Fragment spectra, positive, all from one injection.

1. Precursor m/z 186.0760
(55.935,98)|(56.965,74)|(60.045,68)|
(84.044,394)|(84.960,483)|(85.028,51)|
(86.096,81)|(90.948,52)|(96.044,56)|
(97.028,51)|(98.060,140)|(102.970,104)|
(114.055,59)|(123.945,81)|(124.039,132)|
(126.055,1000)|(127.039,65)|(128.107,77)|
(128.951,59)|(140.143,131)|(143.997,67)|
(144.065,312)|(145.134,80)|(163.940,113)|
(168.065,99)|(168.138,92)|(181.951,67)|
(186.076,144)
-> Composition C8H12NO4+; not identified further. Retention 1.8 min.
Peaks: 60.045 C2H6NO+ (C6H6O3 lost); 84.044 C4H6NO+ (C4H6O3 lost); 85.028 C4H5O2+ (C4H7NO2 lost); 86.096 C5H12N+ (C3O4 lost); 96.044 C5H6NO+ (C3H6O3 lost); 97.028 C5H5O2+ (C3H7NO2 lost); 98.060 C5H8NO+ (C3H4O3 lost); 114.055 C5H8NO2+ (C3H4O2 lost); 124.039 C6H6NO2+ (C2H6O2 lost); 126.055 C6H8NO2+ (C2H4O2 lost); 127.039 C6H7O3+ (C2H5NO lost); 144.065 C6H10NO3+ (C2H2O lost); 168.065 C8H10NO3+ (H2O lost); 186.076 C8H12NO4+ (precursor)
Possible structures for C8H13NO5 [M+H-H2O]+ (probability): CC(=O)NC1C2OCC(O2)C(O)C1O: 0.17; something else: 0.83

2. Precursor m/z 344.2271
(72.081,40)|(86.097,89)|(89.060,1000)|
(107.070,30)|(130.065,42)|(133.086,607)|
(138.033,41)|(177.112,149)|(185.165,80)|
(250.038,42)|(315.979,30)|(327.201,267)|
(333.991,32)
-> [M+NH4]+ of C14H30O8: heptaethylene glycol, OCCOCCOCCOCCOCCOCCOCCO. Retention 3.1 min.
Peaks: 89.060 C4H9O2+ from *CCOCCO; 177.112 C8H17O4+ from *CCOCCOCCOCCO; 327.201 C14H31O8+ (NH3 lost)
Possible structures for C14H30O8 [M+NH4]+ (probability): heptaethylene glycol, OCCOCCOCCOCCOCCOCCOCCO: 0.94; something else: 0.06

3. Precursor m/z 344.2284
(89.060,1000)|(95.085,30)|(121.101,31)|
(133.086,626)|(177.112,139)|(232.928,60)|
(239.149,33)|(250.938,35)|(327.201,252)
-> [M+NH4]+ of C14H30O8: heptaethylene glycol, OCCOCCOCCOCCOCCOCCOCCO. Retention 3.7 min.
Peaks: 89.060 C4H9O2+ from *CCOCCO; 177.112 C8H17O4+ from *CCOCCOCCOCCO; 327.201 C14H31O8+ (NH3 lost)
Possible structures for C14H30O8 [M+NH4]+ (probability): heptaethylene glycol, OCCOCCOCCOCCOCCOCCOCCO: 0.95; something else: 0.05

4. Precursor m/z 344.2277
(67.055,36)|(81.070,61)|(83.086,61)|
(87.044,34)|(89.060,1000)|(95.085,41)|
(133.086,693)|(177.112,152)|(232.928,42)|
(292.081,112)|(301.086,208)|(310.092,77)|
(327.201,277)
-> [M+NH4]+ of C14H30O8: heptaethylene glycol, OCCOCCOCCOCCOCCOCCOCCO. Retention 4.3 min.
Peaks: 81.070 C6H9+; 83.086 C6H11+; 89.060 C4H9O2+ from *CCOCCO; 95.085 C7H11+; 177.112 C8H17O4+ from *CCOCCOCCOCCO; 327.201 C14H31O8+ (NH3 lost)
Possible structures for C14H30O8 [M+NH4]+ (probability): heptaethylene glycol, OCCOCCOCCOCCOCCOCCOCCO: 0.93; something else: 0.07

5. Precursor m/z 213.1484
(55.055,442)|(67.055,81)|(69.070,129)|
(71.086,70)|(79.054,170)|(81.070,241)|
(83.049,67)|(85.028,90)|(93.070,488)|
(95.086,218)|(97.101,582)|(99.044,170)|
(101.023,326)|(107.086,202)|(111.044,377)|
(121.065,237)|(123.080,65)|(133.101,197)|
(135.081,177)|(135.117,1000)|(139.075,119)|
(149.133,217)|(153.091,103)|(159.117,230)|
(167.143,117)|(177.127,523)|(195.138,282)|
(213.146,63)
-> Composition C12H21O3+; not identified further. Retention 5.0 min.
Peaks: 55.055 C4H7+ (C8H14O3 lost); 67.055 C5H7+ (C7H14O3 lost); 69.070 C5H9+ (C7H12O3 lost); 71.086 C5H11+ (C7H10O3 lost); 79.054 C6H7+ (C6H14O3 lost); 81.070 C6H9+ (C6H12O3 lost); 83.049 C5H7O+ (C7H14O2 lost); 85.028 C4H5O2+ (C8H16O lost); 93.070 C7H9+ (C5H12O3 lost); 95.086 C7H11+ (C5H10O3 lost); 97.101 C7H13+ (C5H8O3 lost); 99.044 C5H7O2+ (C7H14O lost); 101.023 C4H5O3+ (C8H16 lost); 107.086 C8H11+ (C4H10O3 lost); 111.044 C6H7O2+ (C6H14O lost); 123.080 C8H11O+ (C4H10O2 lost); 135.081 C9H11O+ (C3H10O2 lost); 135.117 C10H15+ (C2H6O3 lost); 139.075 C8H11O2+ (C4H10O lost); 149.133 C11H17+ (CH2O2 + H2O lost); 153.091 C9H13O2+ (C3H8O lost); 159.117 C12H15+ (3 H2O lost); 167.143 C11H19O+ (CH2O2 lost); 177.127 C12H17O+ (2 H2O lost); 195.138 C12H19O2+ (H2O lost); 213.146 C12H21O3+ (precursor)

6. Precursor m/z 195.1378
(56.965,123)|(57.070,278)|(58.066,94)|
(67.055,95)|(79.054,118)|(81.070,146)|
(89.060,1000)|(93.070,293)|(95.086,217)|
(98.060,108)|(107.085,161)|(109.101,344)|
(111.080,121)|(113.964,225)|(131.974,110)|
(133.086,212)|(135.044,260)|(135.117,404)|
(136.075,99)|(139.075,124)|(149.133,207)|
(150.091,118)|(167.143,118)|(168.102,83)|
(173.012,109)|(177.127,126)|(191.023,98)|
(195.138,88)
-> Likely formula C12H18O2 ([M+H]+, ion C12H19O2+). Retention 5.1 min.
Peaks: 57.070 C4H9+ (C8H10O2 lost); 67.055 C5H7+ (C7H12O2 lost); 79.054 C6H7+ (C6H12O2 lost); 81.070 C6H9+ (C6H10O2 lost); 93.070 C7H9+ (C5H10O2 lost); 95.086 C7H11+ (C5H8O2 lost); 107.085 C8H11+ (C4H8O2 lost); 109.101 C8H13+ (C4H6O2 lost); 111.080 C7H11O+ (C5H8O lost); 135.117 C10H15+ (C2H4O2 lost); 139.075 C8H11O2+ (C4H8 lost); 149.133 C11H17+ (CH2O2 lost); 167.143 C11H19O+ (CO lost); 177.127 C12H17O+ (H2O lost); 195.138 C12H19O2+ (precursor)
Possible structures for C12H18O2 [M+H]+ (probability): C=C(C)C1CC=C(C)C(OC(C)=O)C1: 0.19; something else: 0.81

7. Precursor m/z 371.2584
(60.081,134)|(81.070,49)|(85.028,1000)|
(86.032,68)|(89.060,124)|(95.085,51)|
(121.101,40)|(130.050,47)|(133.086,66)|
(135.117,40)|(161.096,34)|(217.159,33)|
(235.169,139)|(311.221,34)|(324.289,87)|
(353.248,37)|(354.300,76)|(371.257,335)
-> Composition C24H35O3+; not identified further. Possibly formed in the source. Retention 6.2 min.
Peaks: 81.070 C6H9+; 85.028 C4H5O2+; 95.085 C7H11+; 235.169 C15H23O2+ (C9H12O lost); 371.257 C24H35O3+ (precursor)

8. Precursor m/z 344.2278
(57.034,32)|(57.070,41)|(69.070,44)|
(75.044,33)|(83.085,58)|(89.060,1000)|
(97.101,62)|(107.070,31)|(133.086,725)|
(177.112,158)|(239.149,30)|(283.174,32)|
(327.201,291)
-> [M+NH4]+ of C14H30O8: heptaethylene glycol, OCCOCCOCCOCCOCCOCCOCCO. Retention 8.2 min.
Peaks: 57.070 C4H9+; 69.070 C5H9+; 83.085 C6H11+; 89.060 C4H9O2+ from *CCOCCO; 97.101 C7H13+; 177.112 C8H17O4+ from *CCOCCOCCOCCO; 327.201 C14H31O8+ (NH3 lost)
Possible structures for C14H30O8 [M+NH4]+ (probability): heptaethylene glycol, OCCOCCOCCOCCOCCOCCOCCO: 0.95; something else: 0.05

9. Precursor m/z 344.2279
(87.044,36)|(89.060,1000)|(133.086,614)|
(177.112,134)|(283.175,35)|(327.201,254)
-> [M+NH4]+ of C14H30O8: heptaethylene glycol, OCCOCCOCCOCCOCCOCCOCCO. Likely class: Organooxygen compounds. Retention 8.7 min.
Peaks: 89.060 C4H9O2+ from *CCOCCO; 177.112 C8H17O4+ from *CCOCCOCCOCCO; 327.201 C14H31O8+ (NH3 lost)
Possible structures for C14H30O8 [M+NH4]+ (probability): heptaethylene glycol, OCCOCCOCCOCCOCCOCCOCCO: 0.96; something else: 0.04

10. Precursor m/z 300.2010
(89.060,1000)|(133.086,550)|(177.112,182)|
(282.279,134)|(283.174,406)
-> [M+NH4]+ of C12H26O7: Hexaethylene glycol, OCCOCCOCCOCCOCCOCCO. Retention 9.2 min.
Peaks: 89.060 C4H9O2+ from *CCOCCO; 283.174 C12H27O7+ (NH3 lost)
Possible structures for C12H26O7 [M+NH4]+ (probability): Hexaethylene glycol, OCCOCCOCCOCCOCCOCCO: 0.93; something else: 0.07

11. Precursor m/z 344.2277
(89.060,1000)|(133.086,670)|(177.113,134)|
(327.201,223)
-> [M+NH4]+ of C14H30O8: heptaethylene glycol, OCCOCCOCCOCCOCCOCCOCCO. Likely class: Organooxygen compounds. Retention 9.3 min.
Peaks: 89.060 C4H9O2+ from *CCOCCO; 177.113 C8H17O4+ from *CCOCCOCCOCCO; 327.201 C14H31O8+ (NH3 lost)
Possible structures for C14H30O8 [M+NH4]+ (probability): heptaethylene glycol, OCCOCCOCCOCCOCCOCCOCCO: 0.96; something else: 0.04

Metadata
Organism or sample type: Homo sapiens
MS platform: Q Exactive
Study design: Untargeted metabolomics of stool from healthy participants, part of a study of eating behavior development.
This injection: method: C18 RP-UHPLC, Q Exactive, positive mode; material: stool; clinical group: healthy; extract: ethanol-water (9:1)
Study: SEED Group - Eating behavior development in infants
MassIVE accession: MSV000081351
